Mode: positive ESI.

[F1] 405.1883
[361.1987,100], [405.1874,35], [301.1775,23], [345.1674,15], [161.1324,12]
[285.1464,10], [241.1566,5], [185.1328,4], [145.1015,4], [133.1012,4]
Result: Likely formula C20H30O7 ([M+Na]+, ion C20H30NaO7+). Estimated probability 0.99. Eluted at 15.9 min.
Fragment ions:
- 161.1324: C12H17+
- 185.1328: C14H17+
- 241.1566: C15H22NaO+
- 285.1464: C16H22NaO3+
- 301.1775: C17H26NaO3+
- 345.1674: C18H26NaO5+ loss of C2H4O2
- 361.1987: C19H30NaO5+ loss of CO2
- 405.1874: C20H30NaO7+ precursor

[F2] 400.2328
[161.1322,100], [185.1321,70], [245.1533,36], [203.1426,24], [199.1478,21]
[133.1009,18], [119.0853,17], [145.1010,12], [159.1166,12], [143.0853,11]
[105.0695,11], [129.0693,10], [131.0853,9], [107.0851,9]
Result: Likely formula C20H30O7 ([M+NH4]+, ion C20H34NO7+). Estimated probability 0.99. Eluted at 15.9 min.
Fragment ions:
- 105.0695: C8H9+
- 107.0851: C8H11+
- 119.0853: C9H11+
- 129.0693: C10H9+
- 131.0853: C10H11+
- 133.1009: C10H13+
- 143.0853: C11H11+
- 145.1010: C11H13+
- 159.1166: C12H15+
- 161.1322: C12H17+
- 185.1321: C14H17+
- 199.1478: C15H19+
- 203.1426: C14H19O+

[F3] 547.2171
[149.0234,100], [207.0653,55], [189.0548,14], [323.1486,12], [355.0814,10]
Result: Ion formula probably C28H35O11+. Estimated probability 0.58. Eluted at 16.1 min.
Fragment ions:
- 149.0234: C8H5O3+
- 189.0548: C11H9O3+
- 207.0653: C11H11O4+
- 323.1486: C17H23O6+
- 355.0814: C19H15O7+

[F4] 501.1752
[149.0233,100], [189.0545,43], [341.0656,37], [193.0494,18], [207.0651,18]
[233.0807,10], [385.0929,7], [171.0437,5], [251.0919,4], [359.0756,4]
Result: Composition C26H29O10+; not identified further. Estimated probability 0.95. Eluted at 16.2 min.
Fragment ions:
- 149.0233: C8H5O3+
- 171.0437: C11H7O2+
- 189.0545: C11H9O3+
- 193.0494: C10H9O4+
- 207.0651: C11H11O4+
- 233.0807: C13H13O4+
- 251.0919: C13H15O5+
- 341.0656: C18H13O7+
- 359.0756: C18H15O8+

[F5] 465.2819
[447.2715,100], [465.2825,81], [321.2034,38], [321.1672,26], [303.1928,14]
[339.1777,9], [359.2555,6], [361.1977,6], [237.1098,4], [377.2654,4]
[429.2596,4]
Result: Likely formula C24H42O7 ([M+Na]+, ion C24H42NaO7+). Estimated probability 0.98. Eluted at 16.2 min.
Fragment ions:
- 237.1098: C11H18NaO4+
- 303.1928: C17H28NaO3+
- 321.1672: C16H26NaO5+
- 321.2034: C17H30NaO4+
- 339.1777: C16H28NaO6+
- 359.2555: C21H36NaO3+
- 361.1977: C19H30NaO5+
- 447.2715: C24H40NaO6+ loss of H2O
- 465.2825: C24H42NaO7+ precursor

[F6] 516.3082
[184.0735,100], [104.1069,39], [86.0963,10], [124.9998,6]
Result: Fragments are those of a lysophosphatidylcholine. Mass fits LPC 18:4, C26H46NO7P, as [M+H]+. Eluted at 16.3 min.
Fragment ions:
- 86.0963: C5H12N+
- 104.1069: C5H14NO+
- 124.9998: C2H6O4P+
- 184.0735: C5H15NO4P+

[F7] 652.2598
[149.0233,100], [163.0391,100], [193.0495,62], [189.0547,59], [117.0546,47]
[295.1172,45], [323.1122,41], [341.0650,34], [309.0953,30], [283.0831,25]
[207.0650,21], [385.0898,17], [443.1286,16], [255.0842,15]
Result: Composition C31H42NO14+; not identified further. Estimated probability 0.95. Eluted at 16.3 min.
Fragment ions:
- 117.0546: C5H9O3+
- 149.0233: C8H5O3+
- 163.0391: C9H7O3+
- 189.0547: C11H9O3+
- 193.0495: C10H9O4+
- 207.0650: C11H11O4+
- 283.0831: C16H13NO4+•
- 295.1172: C15H19O6+
- 323.1122: C16H19O7+
- 341.0650: C18H13O7+

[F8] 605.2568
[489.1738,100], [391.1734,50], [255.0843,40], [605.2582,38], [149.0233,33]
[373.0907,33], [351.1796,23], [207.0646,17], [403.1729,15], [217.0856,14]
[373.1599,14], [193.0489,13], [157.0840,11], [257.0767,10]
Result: Likely formula C29H42O12 ([M+Na]+, ion C29H42NaO12+). Estimated probability 0.92. Eluted at 16.4 min.
Fragment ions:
- 149.0233: C8H5O3+
- 157.0840: C6H14NaO3+
- 193.0489: C10H9O4+
- 207.0646: C11H11O4+
- 217.0856: C13H13O3+
- 255.0843: C10H16NaO6+
- 351.1796: C19H27O6+
- 403.1729: C20H28NaO7+
- 489.1738: C23H30NaO10+
- 605.2582: C29H42NaO12+ precursor

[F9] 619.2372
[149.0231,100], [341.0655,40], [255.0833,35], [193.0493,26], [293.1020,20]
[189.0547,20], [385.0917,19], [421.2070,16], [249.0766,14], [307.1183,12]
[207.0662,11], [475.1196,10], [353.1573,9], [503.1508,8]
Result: No annotation. Eluted at 16.4 min.

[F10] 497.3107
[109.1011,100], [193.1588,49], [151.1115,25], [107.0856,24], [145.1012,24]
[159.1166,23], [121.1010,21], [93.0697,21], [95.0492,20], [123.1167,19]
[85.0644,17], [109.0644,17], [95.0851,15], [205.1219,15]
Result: Composition C27H45O8+; not identified further. Estimated probability 0.97. Eluted at 16.4 min.
Fragment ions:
- 85.0644: C5H9O+
- 93.0697: C7H9+
- 95.0492: C6H7O+
- 95.0851: C7H11+
- 107.0856: C8H11+
- 109.0644: C7H9O+
- 109.1011: C8H13+
- 121.1010: C9H13+
- 123.1167: C9H15+
- 145.1012: C11H13+
- 151.1115: C10H15O+
- 159.1166: C12H15+
- 193.1588: C13H21O+
- 205.1219: C13H17O2+

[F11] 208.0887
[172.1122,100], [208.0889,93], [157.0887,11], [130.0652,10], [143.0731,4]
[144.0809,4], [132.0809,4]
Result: Likely formula C12H14ClN ([M+H]+, ion C12H15ClN+). Estimated probability 0.96. Eluted at 16.5 min.
Fragment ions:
- 130.0652: C9H8N+ loss of C3H7Cl
- 144.0809: C10H10N+ loss of C2H5Cl
- 172.1122: C12H14N+ loss of HCl
- 208.0889: C12H15ClN+ precursor

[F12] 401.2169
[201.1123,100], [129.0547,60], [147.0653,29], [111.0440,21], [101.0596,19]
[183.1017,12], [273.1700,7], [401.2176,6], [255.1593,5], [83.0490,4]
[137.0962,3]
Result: Composition C20H33O8+; not identified further. Estimated probability 1.00. Eluted at 16.6 min.
Fragment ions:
- 83.0490: C5H7O+
- 101.0596: C5H9O2+
- 111.0440: C6H7O2+
- 129.0547: C6H9O3+
- 147.0653: C6H11O4+
- 183.1017: C10H15O3+
- 201.1123: C10H17O4+
- 255.1593: C14H23O4+
- 273.1700: C14H25O5+
- 401.2176: C20H33O8+ precursor

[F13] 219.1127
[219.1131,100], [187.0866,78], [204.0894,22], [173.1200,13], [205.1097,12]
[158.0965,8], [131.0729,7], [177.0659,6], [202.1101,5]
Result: Likely formula C12H14N2O2 ([M+H]+, ion C12H15N2O2+). Estimated probability 0.95. Eluted at 16.7 min.
Ranked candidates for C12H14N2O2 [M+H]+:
- 2,2,4-trimethyl-6-nitro-1H-quinoline, CC1=CC(C)(C)Nc2ccc([N+](=O)[O-])cc21: 31%
- 2,2,4-trimethyl-7-nitro-1H-quinoline, CC1=CC(C)(C)Nc2cc([N+](=O)[O-])ccc21: 21%
- 1,3,3-trimethyl-2-methylidene-5-nitroindole, C=C1N(C)c2ccc([N+](=O)[O-])cc2C1(C)C: 6%
- something else: 42%
Fragment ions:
- 158.0965: C11H12N+ loss of CH3NO2
- 177.0659: C9H9N2O2+ loss of C3H6
- 187.0866: C11H11N2O+ loss of CH4O
- 204.0894: C11H12N2O2+•
- 219.1131: C12H15N2O2+ precursor

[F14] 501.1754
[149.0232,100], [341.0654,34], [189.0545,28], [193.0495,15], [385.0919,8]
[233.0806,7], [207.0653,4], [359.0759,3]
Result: Composition C26H29O10+; not identified further. Estimated probability 0.95. Eluted at 16.8 min.
Fragment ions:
- 149.0232: C8H5O3+
- 189.0545: C11H9O3+
- 193.0495: C10H9O4+
- 233.0806: C13H13O4+
- 341.0654: C18H13O7+
- 385.0919: C20H17O8+

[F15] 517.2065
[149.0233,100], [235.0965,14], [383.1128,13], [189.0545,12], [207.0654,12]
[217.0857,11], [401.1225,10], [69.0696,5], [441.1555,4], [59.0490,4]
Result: Ion formula probably C27H33O10+. Estimated probability 0.81. Eluted at 16.8 min.
Fragment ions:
- 69.0696: C5H9+
- 149.0233: C8H5O3+
- 189.0545: C11H9O3+
- 207.0654: C11H11O4+
- 217.0857: C13H13O3+
- 235.0965: C13H15O4+
- 383.1128: C21H19O7+
- 401.1225: C21H21O8+

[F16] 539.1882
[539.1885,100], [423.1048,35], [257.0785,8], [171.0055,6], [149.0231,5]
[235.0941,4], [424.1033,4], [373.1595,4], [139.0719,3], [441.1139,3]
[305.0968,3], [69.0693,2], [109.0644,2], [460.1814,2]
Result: Likely formula C27H32O10 ([M+Na]+, ion C27H32NaO10+). Estimated probability 0.95. Eluted at 16.9 min.
Fragment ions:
- 69.0693: C5H9+
- 109.0644: C7H9O+
- 139.0719: C6H12NaO2+
- 149.0231: C8H5O3+
- 235.0941: C11H16NaO4+
- 257.0785: C13H14NaO4+
- 423.1048: C21H20NaO8+
- 441.1139: C21H22NaO9+ loss of C6H10O
- 539.1885: C27H32NaO10+ precursor

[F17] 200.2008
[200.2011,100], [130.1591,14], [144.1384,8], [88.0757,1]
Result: Likely formula C12H25NO ([M+H]+, ion C12H26NO+). Estimated probability 0.99. Eluted at 16.9 min.
Ranked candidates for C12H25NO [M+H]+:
- N,N-dibutylbutanamide, CCCCN(CCCC)C(=O)CCC: 28%
- N,N-dibutyl-2-methylpropanamide, CCCCN(CCCC)C(=O)C(C)C: 14%
- something else: 58%
Fragment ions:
- 88.0757: C4H10NO+
- 130.1591: C8H20N+ loss of C4H6O
- 144.1384: C8H18NO+ loss of C4H8
- 200.2011: C12H26NO+ precursor

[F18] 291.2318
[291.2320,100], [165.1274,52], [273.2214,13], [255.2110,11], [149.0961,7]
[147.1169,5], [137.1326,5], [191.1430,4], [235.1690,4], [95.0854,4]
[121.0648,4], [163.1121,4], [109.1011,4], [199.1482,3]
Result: Composition C19H31O2+; not identified further. Estimated probability 1.00. Eluted at 17.0 min.
Fragment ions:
- 95.0854: C7H11+
- 109.1011: C8H13+
- 121.0648: C8H9O+
- 137.1326: C10H17+
- 147.1169: C11H15+
- 149.0961: C10H13O+
- 163.1121: C11H15O+
- 165.1274: C11H17O+
- 191.1430: C13H19O+
- 235.1690: C15H23O2+ loss of C4H8
- 255.2110: C19H27+ loss of 2 H2O
- 273.2214: C19H29O+ loss of H2O
- 291.2320: C19H31O2+ precursor

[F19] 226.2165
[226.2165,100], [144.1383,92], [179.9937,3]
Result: Likely formula C14H27NO ([M+H]+, ion C14H28NO+). Estimated probability 0.90. Eluted at 17.0 min.
Ranked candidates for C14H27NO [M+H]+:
- N-cyclohexyloctanamide, CCCCCCCC(=O)NC1CCCCC1: 28%
- N-(cyclopentylmethyl)octanamide, CCCCCCCC(=O)NCC1CCCC1: 7%
- N-cyclohexyl-N-methylheptanamide, CCCCCCC(=O)N(C)C1CCCCC1: 3%
- something else: 62%
Fragment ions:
- 144.1383: C8H18NO+ loss of C6H10
- 226.2165: C14H28NO+ precursor

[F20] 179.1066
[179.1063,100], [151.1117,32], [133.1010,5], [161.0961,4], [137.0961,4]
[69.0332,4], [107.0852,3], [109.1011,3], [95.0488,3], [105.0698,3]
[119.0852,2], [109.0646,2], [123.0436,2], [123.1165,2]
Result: Composition C11H15O2+; not identified further. Estimated probability 1.00. Eluted at 17.0 min.
Fragment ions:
- 69.0332: C4H5O+
- 95.0488: C6H7O+ loss of C5H8O
- 105.0698: C8H9+ loss of C3H6O2
- 107.0852: C8H11+ loss of C3H4O2
- 109.0646: C7H9O+ loss of C4H6O
- 109.1011: C8H13+ loss of C3H2O2
- 119.0852: C9H11+ loss of C2H4O2
- 123.0436: C7H7O2+ loss of C4H8
- 123.1165: C9H15+ loss of C2O2
- 133.1010: C10H13+ loss of CH2O2
- 137.0961: C9H13O+ loss of C2H2O
- 151.1117: C10H15O+ loss of CO
- 161.0961: C11H13O+ loss of H2O
- 179.1063: C11H15O2+ precursor

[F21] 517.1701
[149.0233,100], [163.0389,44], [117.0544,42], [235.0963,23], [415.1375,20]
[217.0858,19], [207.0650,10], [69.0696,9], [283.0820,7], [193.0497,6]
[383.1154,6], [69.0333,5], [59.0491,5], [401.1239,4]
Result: Composition C26H29O11+; not identified further. Estimated probability 0.94. Eluted at 17.0 min.
Fragment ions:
- 59.0491: C3H7O+
- 69.0333: C4H5O+
- 69.0696: C5H9+
- 117.0544: C5H9O3+
- 149.0233: C8H5O3+
- 163.0389: C9H7O3+
- 193.0497: C10H9O4+
- 207.0650: C11H11O4+
- 217.0858: C13H13O3+
- 235.0963: C13H15O4+
- 401.1239: C21H21O8+
- 415.1375: C22H23O8+

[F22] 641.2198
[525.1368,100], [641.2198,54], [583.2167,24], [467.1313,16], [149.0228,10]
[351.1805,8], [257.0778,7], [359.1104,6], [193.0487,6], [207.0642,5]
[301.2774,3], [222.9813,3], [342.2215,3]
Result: Likely formula C31H38O13 ([M+Na]+, ion C31H38NaO13+). Estimated probability 0.94. Eluted at 17.0 min.
Fragment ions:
- 149.0228: C8H5O3+
- 193.0487: C10H9O4+
- 207.0642: C11H11O4+
- 257.0778: C13H14NaO4+
- 351.1805: C19H27O6+
- 359.1104: C17H20NaO7+
- 467.1313: C23H24NaO9+
- 525.1368: C25H26NaO11+
- 583.2167: C31H35O11+ loss of H3NaO2
- 641.2198: C31H38NaO13+ precursor

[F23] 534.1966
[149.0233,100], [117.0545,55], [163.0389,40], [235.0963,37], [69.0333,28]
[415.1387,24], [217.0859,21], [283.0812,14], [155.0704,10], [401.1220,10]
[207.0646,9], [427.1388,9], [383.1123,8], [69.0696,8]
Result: Likely formula C26H28O11 ([M+NH4]+, ion C26H32NO11+). Estimated probability 0.96. Eluted at 17.1 min.
Fragment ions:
- 69.0333: C4H5O+
- 69.0696: C5H9+
- 117.0545: C5H9O3+
- 149.0233: C8H5O3+
- 155.0704: C8H11O3+
- 163.0389: C9H7O3+
- 207.0646: C11H11O4+
- 217.0859: C13H13O3+
- 235.0963: C13H15O4+
- 283.0812: C13H15O7+
- 383.1123: C21H19O7+
- 401.1220: C21H21O8+
- 415.1387: C22H23O8+
- 427.1388: C23H23O8+

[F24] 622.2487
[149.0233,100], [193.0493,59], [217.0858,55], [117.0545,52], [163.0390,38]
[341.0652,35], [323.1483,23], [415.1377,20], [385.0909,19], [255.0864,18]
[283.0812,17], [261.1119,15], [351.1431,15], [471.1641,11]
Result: Likely formula C30H36O13 ([M+NH4]+, ion C30H40NO13+). Likely class: Carboxylic acids and derivatives. Estimated probability 0.97. Eluted at 17.1 min.
Fragment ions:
- 117.0545: C5H9O3+
- 149.0233: C8H5O3+
- 163.0390: C9H7O3+
- 193.0493: C10H9O4+
- 217.0858: C13H13O3+
- 255.0864: C12H15O6+
- 261.1119: C15H17O4+
- 283.0812: C13H15O7+
- 323.1483: C17H23O6+
- 341.0652: C18H13O7+
- 351.1431: C18H23O7+
- 385.0909: C20H17O8+
- 415.1377: C22H23O8+
- 471.1641: C25H27O9+

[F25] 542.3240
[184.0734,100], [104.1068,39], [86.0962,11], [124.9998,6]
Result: [M+H]+ of LPC 20:5, C28H48NO7P (rule-based lipid annotation). Eluted at 17.2 min.
Fragment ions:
- 86.0962: C5H12N+
- 104.1068: C5H14NO+
- 124.9998: C2H6O4P+
- 184.0734: C5H15NO4P+

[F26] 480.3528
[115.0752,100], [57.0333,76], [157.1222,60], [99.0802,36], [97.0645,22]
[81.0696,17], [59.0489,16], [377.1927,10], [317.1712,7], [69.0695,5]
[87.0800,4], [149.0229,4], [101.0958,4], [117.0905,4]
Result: Likely formula C24H46O8 ([M+NH4]+, ion C24H50NO8+). Estimated probability 0.97. Eluted at 17.3 min.
Fragment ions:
- 57.0333: C3H5O+
- 59.0489: C3H7O+
- 69.0695: C5H9+
- 81.0696: C6H9+
- 87.0800: C5H11O+
- 97.0645: C6H9O+
- 99.0802: C6H11O+
- 115.0752: C6H11O2+
- 149.0229: C8H5O3+
- 157.1222: C9H17O2+

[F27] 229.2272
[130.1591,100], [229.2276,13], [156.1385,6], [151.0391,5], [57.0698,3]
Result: Likely formula C13H28N2O ([M+H]+, ion C13H29N2O+). Estimated probability 0.98. Eluted at 17.4 min.
Ranked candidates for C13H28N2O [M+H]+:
- 1,1,3-tributylurea, CCCCNC(=O)N(CCCC)CCCC: 22%
- something else: 78%
Fragment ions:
- 130.1591: C8H20N+ loss of C5H9NO
- 156.1385: C9H18NO+ loss of C4H11N
- 229.2276: C13H29N2O+ precursor

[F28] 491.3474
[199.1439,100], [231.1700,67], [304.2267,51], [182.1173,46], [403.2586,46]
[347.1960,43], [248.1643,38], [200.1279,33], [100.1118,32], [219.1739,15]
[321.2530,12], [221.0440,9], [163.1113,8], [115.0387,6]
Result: Likely formula C28H46N2O5 ([M+H]+, ion C28H47N2O5+). Estimated probability 0.99. Eluted at 17.4 min.
Ranked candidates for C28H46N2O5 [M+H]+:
- COC(=O)CCC(=O)NCCCCCCNC(=O)CCc1cc(C(C)(C)C)c(O)c(C(C)(C)C)c1 (in silico): 13%
- something else: 87%
Fragment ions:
- 100.1118: C6H14N+
- 115.0387: C5H7O3+
- 163.1113: C11H15O+
- 182.1173: C10H16NO2+
- 199.1439: C10H19N2O2+
- 200.1279: C10H18NO3+
- 219.1739: C15H23O+
- 221.0440: C11H9O5+
- 231.1700: C11H23N2O3+
- 248.1643: C15H22NO2+
- 304.2267: C19H30NO2+
- 321.2530: C19H33N2O2+
- 347.1960: C19H27N2O4+
- 403.2586: C23H35N2O4+ loss of C5H12O

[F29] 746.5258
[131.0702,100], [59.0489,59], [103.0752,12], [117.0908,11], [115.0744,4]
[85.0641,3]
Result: Likely formula C36H72O14 ([M+NH4]+, ion C36H76NO14+). Likely class: Organooxygen compounds. Estimated probability 0.94. Eluted at 17.5 min.
Ranked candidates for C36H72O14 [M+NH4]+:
- CC(O)COC(C)COC(C)COC(C)COC(C)COC(C)COC(C)COC(C)COC(C)COC(C)COC(C)COCCC(=O)O: 16%
- something else: 84%
Fragment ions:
- 59.0489: C3H7O+
- 103.0752: C5H11O2+
- 115.0744: C6H11O2+
- 117.0908: C6H13O2+
- 131.0702: C6H11O3+

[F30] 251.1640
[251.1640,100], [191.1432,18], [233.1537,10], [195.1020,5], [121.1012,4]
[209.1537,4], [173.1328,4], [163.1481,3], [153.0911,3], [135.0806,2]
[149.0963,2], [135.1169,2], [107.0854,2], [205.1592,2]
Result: Likely formula C15H22O3 ([M+H]+, ion C15H23O3+). Estimated probability 0.94. Eluted at 17.5 min.
Fragment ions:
- 107.0854: C8H11+
- 121.1012: C9H13+
- 135.0806: C9H11O+
- 135.1169: C10H15+
- 149.0963: C10H13O+
- 153.0911: C9H13O2+ loss of C6H10O
- 163.1481: C12H19+ loss of C3H4O3
- 173.1328: C13H17+ loss of C2H6O3
- 191.1432: C13H19O+ loss of C2H4O2
- 195.1020: C11H15O3+ loss of C4H8
- 205.1592: C14H21O+ loss of CH2O2
- 209.1537: C13H21O2+ loss of C2H2O
- 233.1537: C15H21O2+ loss of H2O
- 251.1640: C15H23O3+ precursor

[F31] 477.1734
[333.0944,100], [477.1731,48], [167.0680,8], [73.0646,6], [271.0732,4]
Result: Composition C22H30NaO10+; not identified further. Estimated probability 0.97. Eluted at 17.6 min.
Fragment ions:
- 73.0646: C4H9O+
- 167.0680: C7H12NaO3+
- 333.0944: C15H18NaO7+
- 477.1731: C22H30NaO10+ precursor

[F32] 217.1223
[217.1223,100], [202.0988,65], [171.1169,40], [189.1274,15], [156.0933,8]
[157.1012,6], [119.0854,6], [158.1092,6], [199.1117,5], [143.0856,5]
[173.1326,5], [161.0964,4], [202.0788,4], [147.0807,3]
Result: Composition C14H17O2+; not identified further. Estimated probability 0.99. Eluted at 17.6 min.
Fragment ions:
- 119.0854: C9H11+ loss of C5H6O2
- 143.0856: C11H11+ loss of C3H6O2
- 147.0807: C10H11O+ loss of C4H6O
- 156.0933: C12H12+•
- 157.1012: C12H13+ loss of C2H4O2
- 161.0964: C11H13O+ loss of C3H4O
- 171.1169: C13H15+ loss of CH2O2
- 173.1326: C13H17+ loss of CO2
- 189.1274: C13H17O+ loss of CO
- 199.1117: C14H15O+ loss of H2O
- 202.0988: C13H14O2+•
- 217.1223: C14H17O2+ precursor

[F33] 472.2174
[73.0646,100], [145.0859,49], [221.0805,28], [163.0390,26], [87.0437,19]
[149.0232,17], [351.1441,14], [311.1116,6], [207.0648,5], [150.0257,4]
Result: Likely formula C22H30O10 ([M+NH4]+, ion C22H34NO10+). Estimated probability 0.99. Eluted at 17.6 min.
Fragment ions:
- 73.0646: C4H9O+
- 87.0437: C4H7O2+
- 145.0859: C7H13O3+
- 149.0232: C8H5O3+
- 163.0390: C9H7O3+
- 207.0648: C11H11O4+
- 221.0805: C12H13O4+
- 311.1116: C15H19O7+
- 351.1441: C18H23O7+

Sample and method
Source given for the study: environmental samples
Instrument: Q Exactive
Preparation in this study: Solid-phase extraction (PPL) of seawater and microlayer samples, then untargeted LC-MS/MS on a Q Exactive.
Setting: seaspray mesocosm
Material: dissolved organic matter
Extract: solid-phase extraction (PPL)
Dataset: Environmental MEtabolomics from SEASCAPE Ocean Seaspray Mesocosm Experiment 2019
